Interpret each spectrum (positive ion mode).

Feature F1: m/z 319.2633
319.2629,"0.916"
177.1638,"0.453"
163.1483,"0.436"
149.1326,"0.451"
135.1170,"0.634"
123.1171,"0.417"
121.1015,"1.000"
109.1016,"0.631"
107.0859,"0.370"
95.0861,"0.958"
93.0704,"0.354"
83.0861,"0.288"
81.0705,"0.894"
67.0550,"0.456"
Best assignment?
The ion is C21H35O2+. Estimated probability 1.00. Elutes at 1077 s.
Fragment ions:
  67.0550 C5H7+
  81.0705 C6H9+
  83.0861 C6H11+
  93.0704 C7H9+
  95.0861 C7H11+
  107.0859 C8H11+
  109.1016 C8H13+
  121.1015 C9H13+
  123.1171 C9H15+
  135.1170 C10H15+
  149.1326 C11H17+
  163.1483 C12H19+
  177.1638 C13H21+
  319.2629 C21H35O2+ (precursor)

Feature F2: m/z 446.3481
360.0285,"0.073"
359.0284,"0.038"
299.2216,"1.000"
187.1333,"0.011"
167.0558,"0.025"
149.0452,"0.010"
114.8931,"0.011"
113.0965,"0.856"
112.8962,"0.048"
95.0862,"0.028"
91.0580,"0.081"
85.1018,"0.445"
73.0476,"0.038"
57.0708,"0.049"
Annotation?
Putatively Triheptanoin (C24H44O6, [M+NH4]+): C(CCC)CCC(=O)OCC(COC(=O)CCCCCC)OC(=O)CCCCCC. (Lipids and lipid-like molecules / Glycerolipids). Elutes at 1084 s.
Fragment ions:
  57.0708 C4H9+ (*CCCC)
  85.1018 C6H13+ (*CCCCCC)
  95.0862 C7H11+
  113.0965 C7H13O+ (*C(=O)CCCCCC)

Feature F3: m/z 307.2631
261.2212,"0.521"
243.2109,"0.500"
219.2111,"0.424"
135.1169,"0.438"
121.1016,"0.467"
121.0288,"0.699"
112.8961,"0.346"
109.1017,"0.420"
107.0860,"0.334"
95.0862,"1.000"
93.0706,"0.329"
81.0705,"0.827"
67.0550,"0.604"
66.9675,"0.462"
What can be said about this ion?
The ion is C20H35O2+. Estimated probability 1.00. Elutes at 1094 s.
Fragment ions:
  67.0550 C5H7+
  81.0705 C6H9+
  93.0706 C7H9+
  95.0862 C7H11+
  107.0860 C8H11+
  109.1017 C8H13+
  121.1016 C9H13+
  135.1169 C10H15+
  219.2111 C16H27+ (loss of C4H8O2)
  243.2109 C18H27+ (loss of C2H8O2)

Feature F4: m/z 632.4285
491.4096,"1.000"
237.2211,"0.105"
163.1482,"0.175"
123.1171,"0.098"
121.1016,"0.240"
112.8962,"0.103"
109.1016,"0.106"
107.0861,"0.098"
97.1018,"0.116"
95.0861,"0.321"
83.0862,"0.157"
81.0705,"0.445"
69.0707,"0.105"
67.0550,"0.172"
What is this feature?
Lipid: PE 28:2 (C33H62NO8P, [M+H]+). Elutes at 1104 s.
Fragment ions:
  67.0550 C5H7+
  69.0707 C5H9+
  81.0705 C6H9+
  83.0862 C6H11+
  95.0861 C7H11+
  97.1018 C7H13+
  107.0861 C8H11+
  109.1016 C8H13+
  121.1016 C9H13+
  123.1171 C9H15+
  163.1482 C12H19+
  491.4096 C31H55O4+

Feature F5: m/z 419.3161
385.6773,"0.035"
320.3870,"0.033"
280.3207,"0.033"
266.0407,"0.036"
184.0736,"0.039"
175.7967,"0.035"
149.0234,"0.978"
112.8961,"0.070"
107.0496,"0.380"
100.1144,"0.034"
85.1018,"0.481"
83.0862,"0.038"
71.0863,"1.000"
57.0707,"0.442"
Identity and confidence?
Ion C26H43O4+, likely [M+H]+ of C26H42O4; structure open. Class: Benzene and substituted derivatives. Estimated probability 0.95. Elutes at 1107 s.
Fragment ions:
  57.0707 C4H9+
  71.0863 C5H11+
  85.1018 C6H13+
  107.0496 C7H7O+
  149.0234 C8H5O3+
Possible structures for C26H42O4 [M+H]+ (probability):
  Diisononyl phthalate, CC(C)CCCCCCOC(=O)c1ccccc1C(=O)OCCCCCCC(C)C (30%)
  2-O-pentadecyl 1-O-propyl benzene-1,2-dicarboxylate, CCCCCCCCCCCCCCCOC(=O)c1ccccc1C(=O)OCCC (8%)
  Bis(3,5,5-trimethylhexyl) phthalate, CC(CCOC(=O)c1ccccc1C(=O)OCCC(C)CC(C)(C)C)CC(C)(C)C (5%)
  Dinonyl phthalate, CCCCCCCCCOC(=O)c1ccccc1C(=O)OCCCCCCCCC (4%)
  none of these (53%)

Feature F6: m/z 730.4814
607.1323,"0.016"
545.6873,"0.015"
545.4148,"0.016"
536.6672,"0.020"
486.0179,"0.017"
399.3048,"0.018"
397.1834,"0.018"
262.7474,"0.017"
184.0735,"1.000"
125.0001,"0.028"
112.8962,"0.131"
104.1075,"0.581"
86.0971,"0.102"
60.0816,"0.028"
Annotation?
Lipid LPC 34:9 (C42H68NO7P, [M+H]+); chains and positions are not fixed. Estimated probability 0.94. Elutes at 1108 s.
Fragment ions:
  86.0971 C5H12N+
  104.1075 C5H14NO+
  184.0735 C5H15NO4P+

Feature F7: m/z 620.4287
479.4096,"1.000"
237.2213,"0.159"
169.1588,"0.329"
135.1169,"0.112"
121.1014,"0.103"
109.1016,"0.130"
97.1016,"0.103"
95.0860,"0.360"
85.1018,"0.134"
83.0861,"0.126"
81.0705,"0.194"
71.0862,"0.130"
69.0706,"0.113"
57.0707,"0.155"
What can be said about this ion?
Level 3: PE 27:1 | C32H62NO8P | [M+H]+. Elutes at 1110 s.
Fragment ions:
  57.0707 C4H9+
  69.0706 C5H9+
  71.0862 C5H11+
  81.0705 C6H9+
  83.0861 C6H11+
  85.1018 C6H13+
  95.0860 C7H11+
  97.1016 C7H13+
  109.1016 C8H13+
  121.1014 C9H13+
  135.1169 C10H15+
  169.1588 C11H21O+
  237.2213 C16H29O+
  479.4096 C30H55O4+

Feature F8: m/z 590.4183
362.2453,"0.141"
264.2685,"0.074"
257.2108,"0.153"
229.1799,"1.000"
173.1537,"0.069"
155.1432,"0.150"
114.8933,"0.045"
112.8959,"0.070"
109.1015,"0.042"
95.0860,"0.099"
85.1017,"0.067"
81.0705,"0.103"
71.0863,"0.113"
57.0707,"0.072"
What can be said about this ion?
The ion is C31H61NO7P+. Class: Glycerophospholipids. Estimated probability 0.96. Elutes at 1114 s.
Fragment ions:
  57.0707 C4H9+
  71.0863 C5H11+
  81.0705 C6H9+
  85.1017 C6H13+
  95.0860 C7H11+
  109.1015 C8H13+
  155.1432 C10H19O+
  173.1537 C10H21O2+
  229.1799 C13H25O3+

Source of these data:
Source given for the study: Bathymodiolus antarcticus|1684310
Mass spectrometer: Q Exactive
Preparation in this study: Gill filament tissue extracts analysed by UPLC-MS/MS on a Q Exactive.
This injection: material: gill filament
Project: MetaboLights MTBLS746 - GNPS Spatial metabolomics of in situ, host-microbe interactions (UPLC-MS/MS assay)
